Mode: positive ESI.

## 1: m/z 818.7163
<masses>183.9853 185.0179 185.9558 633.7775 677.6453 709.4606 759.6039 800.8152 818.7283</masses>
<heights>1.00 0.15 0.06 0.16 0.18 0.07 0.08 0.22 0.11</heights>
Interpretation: No confident match or formula. Eluted at 64.7 min.

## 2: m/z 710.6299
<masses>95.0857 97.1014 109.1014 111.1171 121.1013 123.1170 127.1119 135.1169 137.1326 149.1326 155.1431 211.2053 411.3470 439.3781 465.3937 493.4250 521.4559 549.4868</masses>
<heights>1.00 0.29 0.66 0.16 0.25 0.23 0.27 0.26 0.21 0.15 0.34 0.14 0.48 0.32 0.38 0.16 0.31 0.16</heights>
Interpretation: Main product ions: 109.1014 C8H13+, 95.0857 C7H11+. Level 3: TG 40:1 | C43H80O6 | [M+NH4]+. Sum composition; the individual chains are not resolved. Eluted at 65.2 min.

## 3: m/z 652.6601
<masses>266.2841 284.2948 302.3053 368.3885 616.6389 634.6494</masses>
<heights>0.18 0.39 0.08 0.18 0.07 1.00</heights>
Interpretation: Main product ions: 634.6494 C42H84NO2+, 616.6389 C42H82NO+, 368.3885 C24H50NO+, 302.3053 C18H40NO2+, 284.2948 C18H38NO+, 266.2841 C18H36N+. C42H85NO3, seen as [M+H]+: Cer 42:0;O2. Class: ceramide. Eluted at 65.2 min.

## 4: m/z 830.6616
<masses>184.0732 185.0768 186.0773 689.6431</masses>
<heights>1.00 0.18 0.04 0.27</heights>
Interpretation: Ion formula C47H93NO8P+; adduct and structure open. Class: Glycerophospholipids. Confidence 0.97. Eluted at 65.6 min.

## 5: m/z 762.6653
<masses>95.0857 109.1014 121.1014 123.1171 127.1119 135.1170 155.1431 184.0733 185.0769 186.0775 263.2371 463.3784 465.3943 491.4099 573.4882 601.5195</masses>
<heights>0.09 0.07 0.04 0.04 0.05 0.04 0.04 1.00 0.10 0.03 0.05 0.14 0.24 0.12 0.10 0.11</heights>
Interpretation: Level 3: TG 44:3 | C47H84O6 | [M+NH4]+. Eluted at 65.7 min.

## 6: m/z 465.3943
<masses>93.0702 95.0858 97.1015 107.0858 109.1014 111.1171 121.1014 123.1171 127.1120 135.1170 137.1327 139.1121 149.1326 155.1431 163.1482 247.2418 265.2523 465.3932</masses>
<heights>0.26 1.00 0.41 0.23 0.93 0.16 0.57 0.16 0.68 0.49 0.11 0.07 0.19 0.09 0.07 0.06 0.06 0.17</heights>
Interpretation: Ion formula C29H53O4+; adduct and structure open. Class: Glycerolipids. Confidence 0.98. Eluted at 66.8 min.

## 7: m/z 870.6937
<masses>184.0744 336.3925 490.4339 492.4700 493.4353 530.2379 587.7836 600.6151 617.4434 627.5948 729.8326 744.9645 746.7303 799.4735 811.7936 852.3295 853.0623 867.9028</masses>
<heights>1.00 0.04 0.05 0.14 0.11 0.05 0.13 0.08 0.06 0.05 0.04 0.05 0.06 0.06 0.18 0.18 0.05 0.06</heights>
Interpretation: PC 42:2, C50H96NO8P, [M+H]+; phosphatidylcholine by its class-specific fragments. Eluted at 67.1 min.

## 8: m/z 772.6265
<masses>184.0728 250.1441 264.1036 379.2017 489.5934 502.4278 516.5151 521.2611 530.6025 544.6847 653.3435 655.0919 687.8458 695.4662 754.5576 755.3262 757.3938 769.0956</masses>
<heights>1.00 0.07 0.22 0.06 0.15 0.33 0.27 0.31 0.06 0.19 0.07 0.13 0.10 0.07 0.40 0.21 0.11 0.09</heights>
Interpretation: [M+H]+ of PC O-36:2, C44H86NO7P (rule-based lipid annotation). Eluted at 67.5 min.

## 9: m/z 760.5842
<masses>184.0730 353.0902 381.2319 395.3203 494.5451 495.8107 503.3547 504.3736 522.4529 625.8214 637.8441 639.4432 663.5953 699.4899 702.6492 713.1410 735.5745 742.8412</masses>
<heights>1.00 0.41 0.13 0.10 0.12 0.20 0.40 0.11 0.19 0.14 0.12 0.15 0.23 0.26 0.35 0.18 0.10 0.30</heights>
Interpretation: Level 3: PC 34:1 | C42H82NO8P | [M+H]+. Eluted at 68.0 min.

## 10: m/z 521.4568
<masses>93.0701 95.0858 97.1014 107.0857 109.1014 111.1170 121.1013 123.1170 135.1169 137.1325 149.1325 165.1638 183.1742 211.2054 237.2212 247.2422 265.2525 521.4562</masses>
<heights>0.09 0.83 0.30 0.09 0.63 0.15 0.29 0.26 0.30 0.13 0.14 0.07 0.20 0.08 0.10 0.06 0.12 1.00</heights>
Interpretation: Assigned ions: 135.1169 C10H15+, 109.1014 C8H13+, 97.1014 C7H13+, 95.0858 C7H11+. Ion formula C33H61O4+; adduct and structure open. Class: Glycerolipids. Confidence 1.00. Eluted at 68.9 min.

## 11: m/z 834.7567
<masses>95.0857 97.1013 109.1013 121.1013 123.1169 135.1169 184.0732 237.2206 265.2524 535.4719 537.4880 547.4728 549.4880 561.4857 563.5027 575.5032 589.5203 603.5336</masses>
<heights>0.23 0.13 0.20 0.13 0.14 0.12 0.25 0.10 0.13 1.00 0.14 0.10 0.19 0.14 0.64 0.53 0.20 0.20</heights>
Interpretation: triacylglycerol; TG 49:2; C52H96O6; [M+NH4]+. Eluted at 69.3 min.

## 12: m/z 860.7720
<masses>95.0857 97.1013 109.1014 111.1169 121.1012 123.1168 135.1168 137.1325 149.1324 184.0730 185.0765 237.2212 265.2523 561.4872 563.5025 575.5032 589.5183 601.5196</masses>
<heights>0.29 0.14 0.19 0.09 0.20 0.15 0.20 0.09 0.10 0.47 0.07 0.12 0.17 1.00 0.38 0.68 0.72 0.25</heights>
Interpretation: Level 3: TG 51:3 | C54H98O6 | [M+NH4]+. Only the total of carbons and double bonds is known. Eluted at 69.4 min.

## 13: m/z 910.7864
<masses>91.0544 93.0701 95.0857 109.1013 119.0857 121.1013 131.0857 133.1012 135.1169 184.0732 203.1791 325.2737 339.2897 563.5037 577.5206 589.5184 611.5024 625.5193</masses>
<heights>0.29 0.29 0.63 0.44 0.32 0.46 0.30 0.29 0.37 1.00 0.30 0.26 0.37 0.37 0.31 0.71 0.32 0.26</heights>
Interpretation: Lipid: TG 55:6 (C58H100O6, [M+NH4]+). Eluted at 69.5 min.

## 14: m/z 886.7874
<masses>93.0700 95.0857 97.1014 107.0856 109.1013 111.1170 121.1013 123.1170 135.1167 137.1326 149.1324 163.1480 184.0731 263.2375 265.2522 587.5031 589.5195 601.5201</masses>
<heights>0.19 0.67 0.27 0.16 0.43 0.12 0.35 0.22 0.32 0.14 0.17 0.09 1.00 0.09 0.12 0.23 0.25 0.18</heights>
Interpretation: triacylglycerol; TG 53:4; C56H100O6; [M+NH4]+. Sum composition; the individual chains are not resolved. Eluted at 69.6 min.

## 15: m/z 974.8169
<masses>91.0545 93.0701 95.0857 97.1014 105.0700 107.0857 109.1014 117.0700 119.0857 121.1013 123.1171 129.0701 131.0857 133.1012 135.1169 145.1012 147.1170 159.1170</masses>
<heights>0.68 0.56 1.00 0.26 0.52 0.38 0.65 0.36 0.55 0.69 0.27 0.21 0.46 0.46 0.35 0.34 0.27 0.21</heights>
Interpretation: Tentative composition C63H108NO6+. Eluted at 69.7 min.

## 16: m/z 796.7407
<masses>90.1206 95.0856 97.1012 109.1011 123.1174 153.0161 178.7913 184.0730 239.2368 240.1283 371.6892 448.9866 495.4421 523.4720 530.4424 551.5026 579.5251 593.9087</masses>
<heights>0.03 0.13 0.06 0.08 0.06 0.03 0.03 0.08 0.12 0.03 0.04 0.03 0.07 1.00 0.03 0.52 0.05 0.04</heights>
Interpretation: Lipid: TG 46:0 (C49H94O6, [M+NH4]+). Only the total of carbons and double bonds is known. Eluted at 69.8 min.

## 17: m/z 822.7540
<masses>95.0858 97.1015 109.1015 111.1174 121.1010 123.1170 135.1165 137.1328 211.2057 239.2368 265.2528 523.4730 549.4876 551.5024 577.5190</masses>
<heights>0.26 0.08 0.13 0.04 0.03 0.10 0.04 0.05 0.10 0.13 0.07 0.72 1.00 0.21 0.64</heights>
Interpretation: Assigned ions: 577.5190 C37H69O4+, 551.5024 C35H67O4+, 549.4876 C35H65O4+, 523.4730 C33H63O4+, 239.2368 C16H31O+, 95.0858 C7H11+. Level 3: TG 48:1 | C51H96O6 | [M+NH4]+. Sum composition; the individual chains are not resolved. Eluted at 69.9 min.

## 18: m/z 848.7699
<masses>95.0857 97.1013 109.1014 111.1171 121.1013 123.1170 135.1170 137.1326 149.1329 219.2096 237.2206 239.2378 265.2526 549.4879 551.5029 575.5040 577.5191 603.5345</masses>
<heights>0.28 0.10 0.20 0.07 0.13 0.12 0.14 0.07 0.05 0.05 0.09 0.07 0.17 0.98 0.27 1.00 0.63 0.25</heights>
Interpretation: [M+NH4]+ of TG 50:2, C53H98O6 (rule-based lipid annotation). Eluted at 70.0 min.

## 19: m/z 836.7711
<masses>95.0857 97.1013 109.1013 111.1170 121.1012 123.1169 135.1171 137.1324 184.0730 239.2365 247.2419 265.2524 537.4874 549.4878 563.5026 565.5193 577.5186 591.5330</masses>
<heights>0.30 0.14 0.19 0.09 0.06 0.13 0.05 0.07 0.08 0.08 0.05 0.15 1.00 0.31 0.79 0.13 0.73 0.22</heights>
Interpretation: Lipid: TG 49:1 (C52H98O6, [M+NH4]+). Eluted at 70.0 min.

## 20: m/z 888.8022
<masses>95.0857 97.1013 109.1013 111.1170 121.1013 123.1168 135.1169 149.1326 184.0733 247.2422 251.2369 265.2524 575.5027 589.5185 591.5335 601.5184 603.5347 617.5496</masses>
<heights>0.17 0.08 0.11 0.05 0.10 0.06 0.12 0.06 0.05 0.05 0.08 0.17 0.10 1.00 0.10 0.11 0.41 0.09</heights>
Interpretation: Fragments: 603.5347 C39H71O4+, 589.5185 C38H69O4+, 265.2524 C18H33O+, 95.0857 C7H11+. Level 3: TG 53:3 | C56H102O6 | [M+NH4]+. Eluted at 70.2 min.

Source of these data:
Organism: Homo sapiens
Instrument: LTQ Orbitrap Velos
Preparation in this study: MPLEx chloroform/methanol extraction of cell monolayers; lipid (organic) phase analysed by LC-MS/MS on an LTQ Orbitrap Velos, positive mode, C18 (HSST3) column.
Sample metadata: extract: MPLEx chloroform/methanol, organic phase (lipids); strain: Calu-3; time: 12 h; material: cultured lung cells, lipid extract; treatment: mock infection; method: lipidomics LC-MS/MS, positive mode, C18 column, LTQ Orbitrap Velos
Title: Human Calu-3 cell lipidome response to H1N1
